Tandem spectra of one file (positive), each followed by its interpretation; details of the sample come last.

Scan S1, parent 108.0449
53.040=21 <C4H5+ (loss of C2HNO)>
55.019=6 <C3H3O+ (loss of C3H3N)>
67.055=12
68.014=6 <C3H2NO+ (loss of C3H4)>
80.050=100 <C5H6N+ (loss of CO)>
81.034=58 <C5H5O+ (loss of HCN)>
81.053=8
81.071=11
96.045=6
108.045=87 <C6H6NO+ precursor>
Ion formula C6H6NO+; adduct and structure open. Elutes at 4 s.
Structure candidates, most likely first: 3-amino-4-hydroxycyclohexa-2,5-dien-1-one, NC1=CC(=O)C=CC1O as [M+H-H2O]+, p=12% | Pyridine-3-carbaldehyde, O=Cc1cccnc1 as [M+H]+, p=5% | something else, p=83%

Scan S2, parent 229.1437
55.055=71 <C4H7+ (loss of C8H14O4)>
83.050=12 <C5H7O+ (loss of C7H14O3)>
83.086=100 <C6H11+ (loss of C6H10O4)>
98.061=34
101.060=68 <C5H9O2+ (loss of C7H12O2)>
111.045=31 <C6H7O2+ (loss of C6H14O2)>
129.055=65 <C6H9O3+ (loss of C6H12O)>
147.066=48 <C6H11O4+ (loss of C6H10)>
151.039=11
214.097=10
Ion formula C12H21O4+; adduct and structure open. Elutes at 6 s.
Structure candidates for C12H20O4 [M+H]+, most likely first: 1,8-dioxacyclotetradecane-2,7-dione, O=C1CCCCC(=O)OCCCCCCO1, p=23% | CCC=CCCOC(=O)CCCCC(=O)O (in silico), p=3% | something else, p=74%

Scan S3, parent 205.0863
57.071=21 <C4H9+ (loss of C8H4O3)>
81.034=15 <C5H5O+ (loss of C7H8O2)>
85.029=11 <C4H5O2+ (loss of C8H8O)>
88.022=24
97.029=12 <C5H5O2+ (loss of C7H8O)>
105.070=14 <C8H9+ (loss of C4H4O3)>
116.053=56
121.029=9 <C7H5O2+ (loss of C5H8O)>
149.024=100 <C8H5O3+ (loss of C4H8)>
150.027=15
Ion formula C12H13O3+; adduct and structure open. Elutes at 6 s.
Structure candidates for C12H14O4 [M+H-H2O]+, most likely first: Diethyl phthalate, CCOC(=O)c1ccccc1C(=O)OCC, p=10% | Monobutyl phthalate, CCCCOC(=O)c1ccccc1C(=O)O, p=6% | something else, p=84%

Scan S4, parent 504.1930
69.034=23 <C4H5O+>
73.029=6 <C3H5O2+>
85.029=100 <C4H5O2+>
97.029=21 <C5H5O2+>
99.045=9 <C5H7O2+>
127.039=72 <C6H7O3+>
145.050=57 <C6H9O4+>
163.060=10 <C6H11O5+>
289.092=13
325.114=31 <C12H21O10+ (loss of C6H13NO5)>
Likely formula C18H30O15 ([M+NH4]+, ion C18H34NO15+). Likely class: Organooxygen compounds. Elutes at 22 s.

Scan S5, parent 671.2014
185.042=20 <C6H10NaO5+>
203.052=2
347.096=82 <C12H20NaO10+>
348.099=11
509.149=39 <C18H30NaO15+ (loss of C6H10O5)>
510.152=8
671.202=100 <C24H40NaO20+ precursor>
Ion formula C24H40NaO20+; adduct and structure open. Elutes at 23 s.

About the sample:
Organism: Cyrtopodium glutiniferum
MS platform: Q Exactive Plus
Preparation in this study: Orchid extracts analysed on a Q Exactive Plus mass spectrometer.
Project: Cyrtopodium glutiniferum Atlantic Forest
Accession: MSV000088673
